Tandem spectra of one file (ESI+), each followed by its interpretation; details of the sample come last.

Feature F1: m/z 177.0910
55.0177; I=10 (C3H3O+)
55.0541; I=7 (C4H7+)
67.0540; I=11 (C5H7+)
69.0332; I=6 (C4H5O+)
79.0539; I=36 (C6H7+)
81.0696; I=7 (C6H9+)
83.0488; I=8 (C5H7O+)
91.0539; I=47 (C7H7+)
93.0696; I=44 (C7H9+)
95.0488; I=13 (C6H7O+)
95.0852; I=4 (C7H11+)
103.0539; I=6 (C8H7+)
105.0696; I=33 (C8H9+)
107.0489; I=8 (C7H7O+)
107.0853; I=57 (C8H11+)
111.0438; I=15 (C6H7O2+)
115.0539; I=8 (C9H7+)
116.0618; I=6
117.0695; I=41 (C9H9+)
119.0852; I=10 (C9H11+)
121.0645; I=24 (C8H9O+)
121.1009; I=20 (C9H13+)
129.0543; I=5
129.0696; I=7 (C10H9+)
131.0853; I=75 (C10H11+)
133.0645; I=6 (C9H9O+)
133.1009; I=22 (C10H13+)
135.0438; I=4 (C8H7O2+)
135.0802; I=32 (C9H11O+)
135.1166; I=8
145.0646; I=5 (C10H9O+)
149.0595; I=8 (C9H9O2+)
149.0959; I=53 (C10H13O+)
159.0802; I=27 (C11H11O+)
159.1166; I=11
177.0907; I=100 (C11H13O2+ (precursor))
Interpretation: The ion is C11H13O2+. Elutes at 483 s.

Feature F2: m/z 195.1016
55.0178; I=55 (C3H3O+)
55.0542; I=10 (C4H7+)
57.0335; I=4 (C3H5O+)
67.0541; I=26 (C5H7+)
69.0697; I=12 (C5H9+)
79.0541; I=43 (C6H7+)
81.0697; I=13 (C6H9+)
83.0490; I=48 (C5H7O+)
85.0282; I=5 (C4H5O2+)
91.0541; I=19 (C7H7+)
93.0697; I=50 (C7H9+)
95.0490; I=6 (C6H7O+)
95.0854; I=13 (C7H11+)
97.0646; I=40 (C6H9O+)
99.0439; I=7 (C5H7O2+)
105.0698; I=15 (C8H9+)
107.0490; I=13 (C7H7O+)
107.0854; I=40 (C8H11+)
111.0439; I=74 (C6H7O2+)
117.0697; I=6 (C9H9+)
121.0647; I=9 (C8H9O+)
121.1010; I=52 (C9H13+)
125.0596; I=7 (C7H9O2+)
129.0545; I=8 (C6H9O3+)
131.0854; I=39 (C10H11+)
133.1011; I=5 (C10H13+)
135.0803; I=18 (C9H11O+)
135.1167; I=6
139.0752; I=5 (C8H11O2+)
139.1116; I=46 (C9H15O+)
149.0960; I=55 (C10H13O+)
159.0804; I=4 (C11H11O+)
165.0697; I=5
167.1065; I=54 (C10H15O2+)
177.0908; I=29 (C11H13O2+)
195.1014; I=100 (C11H15O3+ (precursor))
Interpretation: The ion is C11H15O3+. Elutes at 483 s.

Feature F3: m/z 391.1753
203.1063; I=12 (C13H15O2+)
211.1113; I=13 (C15H15O+)
225.1271; I=15 (C16H17O+)
229.1220; I=16 (C15H17O2+)
239.1065; I=15 (C16H15O2+)
239.1428; I=13 (C17H19O+)
243.1012; I=12 (C15H15O3+)
243.1378; I=14 (C16H19O2+)
253.1221; I=20 (C17H17O2+)
257.1170; I=17 (C16H17O3+)
257.1532; I=15 (C17H21O2+)
267.1379; I=15 (C18H19O2+)
271.0963; I=14 (C16H15O4+)
271.1327; I=22 (C17H19O3+)
281.1170; I=15 (C18H17O3+)
281.1535; I=12 (C19H21O2+)
285.1118; I=16 (C17H17O4+)
285.1483; I=21 (C18H21O3+)
299.0912; I=12
299.1276; I=26 (C18H19O4+)
299.1640; I=18 (C19H23O3+)
313.1432; I=27 (C19H21O4+)
313.1793; I=15 (C20H25O3+)
317.1380; I=14 (C18H21O5+)
327.1588; I=13 (C20H23O4+)
331.1171; I=16 (C18H19O6+)
331.1537; I=32 (C19H23O5+)
331.1900; I=12
341.1381; I=13 (C20H21O5+)
341.1745; I=12
345.1692; I=18 (C20H25O5+)
359.1487; I=35 (C20H23O6+)
359.1851; I=15
373.1643; I=21 (C21H25O6+)
373.2005; I=12
391.1744; I=100 (C21H27O7+ (precursor))
Interpretation: The ion is C21H27O7+. Elutes at 482 s.

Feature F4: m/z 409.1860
83.0488; I=36 (C5H7O+)
109.0646; I=38 (C7H9O+)
135.0801; I=35 (C9H11O+)
173.0957; I=34 (C12H13O+)
201.0907; I=37 (C13H13O2+)
215.1066; I=44 (C14H15O2+)
225.1271; I=40 (C16H17O+)
229.0856; I=39 (C14H13O3+)
229.1221; I=60 (C15H17O2+)
231.1015; I=44 (C14H15O3+)
239.1065; I=43
243.1015; I=45 (C15H15O3+)
243.1378; I=51 (C16H19O2+)
253.1221; I=40
257.1169; I=59 (C16H17O3+)
261.1119; I=35 (C15H17O4+)
271.0963; I=40
271.1326; I=66 (C17H19O3+)
275.1270; I=38 (C16H19O4+)
281.1173; I=34 (C18H17O3+)
285.1119; I=46
285.1485; I=39 (C18H21O3+)
289.1431; I=50 (C17H21O4+)
299.1274; I=59 (C18H19O4+)
303.1223; I=33 (C17H19O5+)
303.1587; I=37 (C18H23O4+)
313.1432; I=47 (C19H21O4+)
317.1378; I=71 (C18H21O5+)
331.1536; I=79 (C19H23O5+)
335.1483; I=40 (C18H23O6+)
345.1327; I=40 (C19H21O6+)
349.1642; I=55 (C19H25O6+)
359.1485; I=74 (C20H23O6+)
377.1593; I=92 (C20H25O7+)
391.1751; I=52 (C21H27O7+)
409.1859; I=100 (C21H29O8+ (precursor))
Interpretation: C21H29O8+; most likely C21H28O8 as [M+H]+. No structure assigned. Elutes at 484 s.

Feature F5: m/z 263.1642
81.0695; I=10 (C6H9+)
91.0539; I=11 (C7H7+)
93.0696; I=13 (C7H9+)
105.0697; I=14 (C8H9+)
107.0852; I=11 (C8H11+)
109.1010; I=11 (C8H13+)
119.0853; I=18 (C9H11+)
125.0594; I=11 (C7H9O2+)
129.0697; I=10 (C10H9+)
131.0853; I=11 (C10H11+)
133.1010; I=16 (C10H13+)
143.0853; I=21 (C11H11+)
145.1010; I=11 (C11H13+)
147.0803; I=18 (C10H11O+)
147.1165; I=12 (C11H15+)
149.0596; I=11 (C9H9O2+)
157.1010; I=21 (C12H13+)
159.0803; I=10 (C11H11O+)
159.1167; I=11 (C12H15+)
161.0596; I=10 (C10H9O2+)
161.0959; I=23 (C11H13O+)
171.0802; I=10
175.0752; I=20 (C11H11O2+)
175.1115; I=21 (C12H15O+)
185.0959; I=15 (C13H13O+)
189.0546; I=11
189.0908; I=28 (C12H13O2+)
189.1272; I=15 (C13H17O+)
203.0701; I=25
203.1065; I=49 (C13H15O2+)
203.1429; I=13 (C14H19O+)
217.1221; I=16 (C14H17O2+)
231.1015; I=17
245.1170; I=12
245.1534; I=14 (C16H21O2+)
263.1641; I=100 (C16H23O3+ (precursor))
Interpretation: The ion is C16H23O3+. Elutes at 480 s.

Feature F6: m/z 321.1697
105.0696; I=15 (C8H9+)
109.0646; I=17 (C7H9O+)
119.0852; I=20 (C9H11+)
135.0802; I=19 (C9H11O+)
145.1008; I=26 (C11H13+)
147.0802; I=15 (C10H11O+)
149.0958; I=15 (C10H13O+)
157.1010; I=18 (C12H13+)
159.0802; I=25 (C11H11O+)
159.1167; I=18 (C12H15+)
161.0959; I=15 (C11H13O+)
171.1164; I=15 (C13H15+)
173.0958; I=38 (C12H13O+)
175.1114; I=15 (C12H15O+)
187.0751; I=18 (C12H11O2+)
187.1114; I=31 (C13H15O+)
201.0907; I=35 (C13H13O2+)
201.1272; I=22 (C14H17O+)
215.1064; I=31 (C14H15O2+)
215.1428; I=20 (C15H19O+)
219.1013; I=17 (C13H15O3+)
229.0855; I=25
229.1220; I=32 (C15H17O2+)
233.1169; I=20 (C14H17O3+)
243.1013; I=26 (C15H15O3+)
243.1377; I=37 (C16H19O2+)
247.0960; I=22 (C14H15O4+)
247.1326; I=23 (C15H19O3+)
261.1118; I=41 (C15H17O4+)
261.1483; I=44 (C16H21O3+)
271.1328; I=19 (C17H19O3+)
275.1639; I=23 (C17H23O3+)
289.1067; I=24
289.1432; I=37 (C17H21O4+)
303.1588; I=30 (C18H23O4+)
321.1690; I=100 (C18H25O5+ (precursor))
Interpretation: The ion is C18H25O5+. Elutes at 482 s.

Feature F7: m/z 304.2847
58.0650; I=4 (C3H8N+)
71.0853; I=2 (C5H11+)
74.0598; I=8 (C3H8NO+)
88.0755; I=10 (C4H10NO+)
118.0860; I=5 (C5H12NO2+)
122.0809; I=8 (C4H12NO3+)
256.2631; I=44 (C16H34NO+)
286.2737; I=3 (C17H36NO2+)
290.0655; I=2
304.2842; I=100 (C17H38NO3+ (precursor))
Interpretation: The ion is C17H38NO3+. Class: Organonitrogen compounds. Elutes at 480 s.

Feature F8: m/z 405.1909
109.0645; I=12 (C7H9O+)
187.1113; I=11 (C13H15O+)
211.1116; I=14 (C15H15O+)
225.1270; I=14 (C16H17O+)
229.1219; I=12 (C15H17O2+)
239.1062; I=13 (C16H15O2+)
239.1425; I=12 (C17H19O+)
253.1221; I=17 (C17H17O2+)
257.1170; I=12 (C16H17O3+)
267.1012; I=14
267.1376; I=21 (C18H19O2+)
271.1325; I=14 (C17H19O3+)
281.1170; I=12
281.1535; I=12 (C19H21O2+)
285.1118; I=17 (C17H17O4+)
285.1483; I=19 (C18H21O3+)
295.1324; I=15 (C19H19O3+)
299.1274; I=16 (C18H19O4+)
299.1640; I=14 (C19H23O3+)
309.1482; I=12 (C20H21O3+)
313.1070; I=13
313.1430; I=27 (C19H21O4+)
327.1226; I=14 (C19H19O5+)
327.1589; I=31 (C20H23O4+)
331.1538; I=16 (C19H23O5+)
341.1380; I=12 (C20H21O5+)
341.1746; I=13 (C21H25O4+)
345.1329; I=18 (C19H21O6+)
345.1693; I=31 (C20H25O5+)
355.1537; I=20 (C21H23O5+)
359.1852; I=19 (C21H27O5+)
373.1278; I=20
373.1646; I=32 (C21H25O6+)
387.1801; I=30 (C22H27O6+)
387.2162; I=13
405.1900; I=100 (C22H29O7+ (precursor))
Interpretation: C22H29O7+; most likely C22H28O7 as [M+H]+. No structure assigned. Elutes at 486 s.

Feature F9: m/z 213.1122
55.0178; I=37 (C3H3O+)
67.0541; I=13 (C5H7+)
69.0697; I=13 (C5H9+)
79.0540; I=24 (C6H7+)
81.0697; I=15 (C6H9+)
83.0489; I=30 (C5H7O+)
91.0541; I=11 (C7H7+)
93.0697; I=36 (C7H9+)
94.0649; I=17
95.0854; I=15 (C7H11+)
97.0646; I=23 (C6H9O+)
105.0697; I=11 (C8H9+)
107.0854; I=28 (C8H11+)
111.0439; I=19 (C6H7O2+)
121.1010; I=51 (C9H13+)
125.0597; I=9 (C7H9O2+)
129.0698; I=16 (C10H9+)
131.0854; I=19 (C10H11+)
135.0803; I=8 (C9H11O+)
139.1116; I=74 (C9H15O+)
142.0775; I=19 (C11H10+•)
143.0854; I=18
149.0960; I=39 (C10H13O+)
153.0909; I=8 (C9H13O2+)
155.0855; I=9
157.1011; I=31
167.0854; I=12
167.1065; I=100 (C10H15O2+)
170.1089; I=9
171.0803; I=17
171.1167; I=19
185.0959; I=34
185.1322; I=13
195.1014; I=15 (C11H15O3+)
198.1038; I=15
213.1121; I=18 (C11H17O4+ (precursor))
Interpretation: The ion is C11H17O4+. Elutes at 484 s.

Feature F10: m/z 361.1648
83.0488; I=13 (C5H7O+)
107.0852; I=13 (C8H11+)
157.1009; I=13 (C12H13+)
161.0957; I=13 (C11H13O+)
171.1165; I=14 (C13H15+)
173.0957; I=14 (C12H13O+)
185.0958; I=16 (C13H13O+)
199.1115; I=20 (C14H15O+)
213.0908; I=17 (C14H13O2+)
213.1271; I=16 (C15H17O+)
215.1063; I=13 (C14H15O2+)
223.1116; I=15 (C16H15O+)
227.1065; I=23 (C15H15O2+)
227.1424; I=13 (C16H19O+)
241.1220; I=29 (C16H17O2+)
245.1168; I=14 (C15H17O3+)
255.1013; I=16 (C16H15O3+)
255.1376; I=29 (C17H19O2+)
259.1328; I=17 (C16H19O3+)
269.1169; I=24 (C17H17O3+)
269.1532; I=18 (C18H21O2+)
273.1483; I=17 (C17H21O3+)
283.1328; I=30 (C18H19O3+)
283.1691; I=21 (C19H23O2+)
287.1273; I=23 (C17H19O4+)
287.1639; I=21 (C18H23O3+)
301.1067; I=18 (C17H17O5+)
301.1432; I=43 (C18H21O4+)
301.1795; I=20
311.1274; I=15 (C19H19O4+)
315.1587; I=22 (C19H23O4+)
329.1380; I=39 (C19H21O5+)
329.1743; I=31
343.1535; I=27 (C20H23O5+)
343.1902; I=21
361.1640; I=100 (C20H25O6+ (precursor))
Interpretation: The ion is C20H25O6+. Elutes at 487 s.

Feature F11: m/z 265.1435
69.0696; I=22 (C5H9+)
81.0696; I=21 (C6H9+)
93.0696; I=21 (C7H9+)
95.0853; I=22 (C7H11+)
97.0645; I=17 (C6H9O+)
105.0697; I=19 (C8H9+)
107.0853; I=18 (C8H11+)
109.0645; I=16 (C7H9O+)
117.0696; I=19 (C9H9+)
119.0853; I=17 (C9H11+)
121.0645; I=88 (C8H9O+)
121.1009; I=16 (C9H13+)
131.0853; I=23 (C10H11+)
133.1009; I=15 (C10H13+)
135.0802; I=18 (C9H11O+)
145.0646; I=17 (C10H9O+)
145.1010; I=39 (C11H13+)
149.0959; I=15 (C10H13O+)
159.0802; I=23 (C11H11O+)
159.1166; I=40 (C12H15+)
161.0959; I=17 (C11H13O+)
163.0751; I=15 (C10H11O2+)
163.1115; I=51 (C11H15O+)
169.1010; I=18 (C13H13+)
173.0958; I=19 (C12H13O+)
177.0908; I=21 (C11H13O2+)
177.1272; I=26 (C12H17O+)
187.1115; I=100 (C13H15O+)
191.0701; I=18 (C11H11O3+)
191.1063; I=20 (C12H15O2+)
205.0858; I=28 (C12H13O3+)
205.1222; I=67 (C13H17O2+)
233.1169; I=44 (C14H17O3+)
237.1483; I=45 (C14H21O3+)
247.1327; I=15 (C15H19O3+)
265.1431; I=64 (C15H21O4+ (precursor))
Interpretation: The ion is C15H21O4+. Elutes at 486 s.

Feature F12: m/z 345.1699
119.0850; I=31 (C9H11+)
135.0799; I=29 (C9H11O+)
145.1006; I=34 (C11H13+)
157.1006; I=42 (C12H13+)
161.0955; I=29 (C11H13O+)
171.1162; I=39 (C13H15+)
173.0954; I=33 (C12H13O+)
183.1161; I=32 (C14H15+)
185.0954; I=44 (C13H13O+)
187.1109; I=30 (C13H15O+)
199.1110; I=58 (C14H15O+)
203.1059; I=34 (C13H15O2+)
213.0902; I=57 (C14H13O2+)
213.1265; I=54 (C15H17O+)
227.1058; I=83 (C15H15O2+)
227.1420; I=41 (C16H19O+)
231.1006; I=35 (C14H15O3+)
241.1214; I=69 (C16H17O2+)
241.1579; I=35 (C17H21O+)
245.1163; I=35 (C15H17O3+)
255.1007; I=53 (C16H15O3+)
255.1371; I=51 (C17H19O2+)
259.1320; I=46 (C16H19O3+)
269.1163; I=58 (C17H17O3+)
269.1525; I=50 (C18H21O2+)
273.1110; I=40 (C16H17O4+)
273.1475; I=43 (C17H21O3+)
283.1317; I=32 (C18H19O3+)
287.1267; I=100 (C17H19O4+)
287.1632; I=87 (C18H23O3+)
301.1422; I=46 (C18H21O4+)
301.1787; I=46 (C19H25O3+)
315.1215; I=56 (C18H19O5+)
315.1581; I=49 (C19H23O4+)
329.1372; I=48 (C19H21O5+)
329.1735; I=75
Interpretation: The ion is C20H25O5+. Elutes at 479 s.

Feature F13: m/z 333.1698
81.0696; I=14 (C6H9+)
119.0852; I=16 (C9H11+)
143.0851; I=14 (C11H11+)
157.1009; I=18 (C12H13+)
159.0803; I=13 (C11H11O+)
159.1166; I=15 (C12H15+)
171.0802; I=16 (C12H11O+)
171.1165; I=22 (C13H15+)
173.0957; I=18 (C12H13O+)
185.0958; I=21 (C13H13O+)
185.1321; I=17 (C14H17+)
187.1115; I=15 (C13H15O+)
199.1114; I=23 (C14H15O+)
203.1064; I=18 (C13H15O2+)
213.0908; I=28 (C14H13O2+)
213.1270; I=35 (C15H17O+)
217.1221; I=17 (C14H17O2+)
227.1064; I=24 (C15H15O2+)
227.1427; I=26 (C16H19O+)
231.1014; I=21 (C14H15O3+)
231.1378; I=16 (C15H19O2+)
241.0855; I=22
241.1220; I=24 (C16H17O2+)
245.1167; I=18 (C15H17O3+)
245.1533; I=14 (C16H21O2+)
255.1011; I=20 (C16H15O3+)
255.1377; I=28 (C17H19O2+)
259.1324; I=26 (C16H19O3+)
273.1117; I=43 (C16H17O4+)
273.1482; I=48 (C17H21O3+)
283.1326; I=13 (C18H19O3+)
287.1639; I=26 (C18H23O3+)
301.1432; I=38 (C18H21O4+)
315.1585; I=29 (C19H23O4+)
315.1953; I=14
333.1692; I=100 (C19H25O5+ (precursor))
Interpretation: The ion is C19H25O5+. Elutes at 484 s.

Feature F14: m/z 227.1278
55.0177; I=13 (C3H3O+)
67.0540; I=5 (C5H7+)
69.0696; I=4 (C5H9+)
79.0539; I=9 (C6H7+)
83.0488; I=10 (C5H7O+)
93.0696; I=13 (C7H9+)
95.0852; I=7 (C7H11+)
97.0645; I=11 (C6H9O+)
107.0853; I=11 (C8H11+)
111.0438; I=14 (C6H7O2+)
121.1009; I=28 (C9H13+)
131.0853; I=9 (C10H11+)
139.1115; I=36 (C9H15O+)
149.0959; I=21 (C10H13O+)
167.1064; I=100 (C10H15O2+)
177.0908; I=6 (C11H13O2+)
195.1013; I=13 (C11H15O3+)
213.1119; I=6 (C11H17O4+)
Interpretation: The ion is C12H19O4+. Elutes at 482 s.

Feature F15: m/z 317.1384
119.0850; I=19 (C9H11+)
143.0849; I=17 (C11H11+)
157.1005; I=25 (C12H13+)
161.0955; I=19 (C11H13O+)
169.1005; I=30 (C13H13+)
171.1161; I=20 (C13H15+)
173.0954; I=20 (C12H13O+)
183.1160; I=29 (C14H15+)
185.0953; I=17 (C13H13O+)
187.1110; I=23 (C13H15O+)
197.0953; I=37 (C14H13O+)
197.1316; I=29 (C15H17+)
199.1108; I=17 (C14H15O+)
201.0902; I=21 (C13H13O2+)
201.1265; I=18 (C14H17O+)
211.1109; I=31 (C15H15O+)
211.1473; I=19 (C16H19+)
215.1057; I=30 (C14H15O2+)
225.0901; I=27 (C15H13O2+)
225.1265; I=24 (C16H17O+)
229.0850; I=20 (C14H13O3+)
229.1213; I=36 (C15H17O2+)
239.1056; I=27 (C16H15O2+)
239.1419; I=19 (C17H19O+)
243.1007; I=32 (C15H15O3+)
243.1369; I=33 (C16H19O2+)
257.0798; I=19 (C15H13O4+)
257.1160; I=60 (C16H17O3+)
257.1525; I=53
271.1318; I=30 (C17H19O3+)
271.1682; I=29
285.1108; I=29 (C17H17O4+)
285.1475; I=24
299.1263; I=19 (C18H19O4+)
299.1628; I=35
317.1369; I=100 (C18H21O5+ (precursor))
Interpretation: The ion is C18H21O5+. Elutes at 481 s.

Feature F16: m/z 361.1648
109.0646; I=13 (C7H9O+)
121.1009; I=14 (C9H13+)
157.1010; I=13 (C12H13+)
173.0959; I=14 (C12H13O+)
185.0958; I=14 (C13H13O+)
199.1115; I=18 (C14H15O+)
213.0908; I=17 (C14H13O2+)
213.1272; I=22 (C15H17O+)
223.1115; I=16 (C16H15O+)
227.1065; I=27 (C15H15O2+)
227.1426; I=16 (C16H19O+)
231.1014; I=14 (C14H15O3+)
241.0856; I=14 (C15H13O3+)
241.1219; I=30 (C16H17O2+)
255.1013; I=22 (C16H15O3+)
255.1377; I=27 (C17H19O2+)
259.1327; I=13 (C16H19O3+)
269.1170; I=25 (C17H17O3+)
269.1533; I=22 (C18H21O2+)
273.1119; I=19 (C16H17O4+)
273.1483; I=17 (C17H21O3+)
283.1327; I=33 (C18H19O3+)
283.1692; I=15 (C19H23O2+)
287.1275; I=22 (C17H19O4+)
287.1639; I=24 (C18H23O3+)
301.1066; I=18 (C17H17O5+)
301.1432; I=47 (C18H21O4+)
301.1797; I=21
311.1277; I=15 (C19H19O4+)
311.1639; I=15
315.1588; I=23 (C19H23O4+)
329.1381; I=37 (C19H21O5+)
329.1745; I=42
343.1536; I=23 (C20H23O5+)
343.1903; I=22
361.1640; I=100 (C20H25O6+ (precursor))
Interpretation: The ion is C20H25O6+. Elutes at 479 s.

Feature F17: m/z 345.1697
99.0436; I=19 (C5H7O2+)
119.0851; I=10 (C9H11+)
157.1007; I=11 (C12H13+)
169.1006; I=10 (C13H13+)
171.1162; I=10 (C13H15+)
173.0956; I=11 (C12H13O+)
183.1163; I=14 (C14H15+)
197.0955; I=13 (C14H13O+)
197.1319; I=15 (C15H17+)
211.1110; I=18 (C15H15O+)
211.1475; I=11 (C16H19+)
215.1061; I=11 (C14H15O2+)
225.0902; I=16 (C15H13O2+)
225.1268; I=22 (C16H17O+)
229.1217; I=15 (C15H17O2+)
239.1060; I=18 (C16H15O2+)
239.1423; I=17 (C17H19O+)
243.1008; I=12 (C15H15O3+)
243.1373; I=17 (C16H19O2+)
253.0851; I=10
253.1217; I=18 (C17H17O2+)
257.1165; I=14 (C16H17O3+)
257.1528; I=16 (C17H21O2+)
267.1010; I=13 (C17H15O3+)
267.1373; I=21 (C18H19O2+)
271.0958; I=11 (C16H15O4+)
271.1322; I=22 (C17H19O3+)
281.1530; I=10 (C19H21O2+)
285.1113; I=28 (C17H17O4+)
285.1478; I=39 (C18H21O3+)
299.1268; I=10 (C18H19O4+)
299.1633; I=23 (C19H23O3+)
313.1063; I=13
313.1426; I=22 (C19H21O4+)
327.1582; I=27 (C20H23O4+)
345.1686; I=100 (C20H25O5+ (precursor))
Interpretation: The ion is C20H25O5+. Elutes at 485 s.

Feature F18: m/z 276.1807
95.0854; I=4 (C7H11+)
107.0854; I=8 (C8H11+)
111.0440; I=5 (C6H7O2+)
121.1011; I=15 (C9H13+)
131.0855; I=7 (C10H11+)
139.1117; I=14 (C9H15O+)
149.0960; I=22 (C10H13O+)
167.1067; I=100 (C10H15O2+)
177.0909; I=8 (C11H13O2+)
181.1221; I=7 (C11H17O2+)
195.1015; I=39 (C11H15O3+)
213.1120; I=34 (C11H17O4+)
227.1275; I=23 (C12H19O4+)
Interpretation: The ion is C13H26NO5+. Elutes at 482 s.

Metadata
Mass spectrometer: Orbitrap Fusion Lumos
Method: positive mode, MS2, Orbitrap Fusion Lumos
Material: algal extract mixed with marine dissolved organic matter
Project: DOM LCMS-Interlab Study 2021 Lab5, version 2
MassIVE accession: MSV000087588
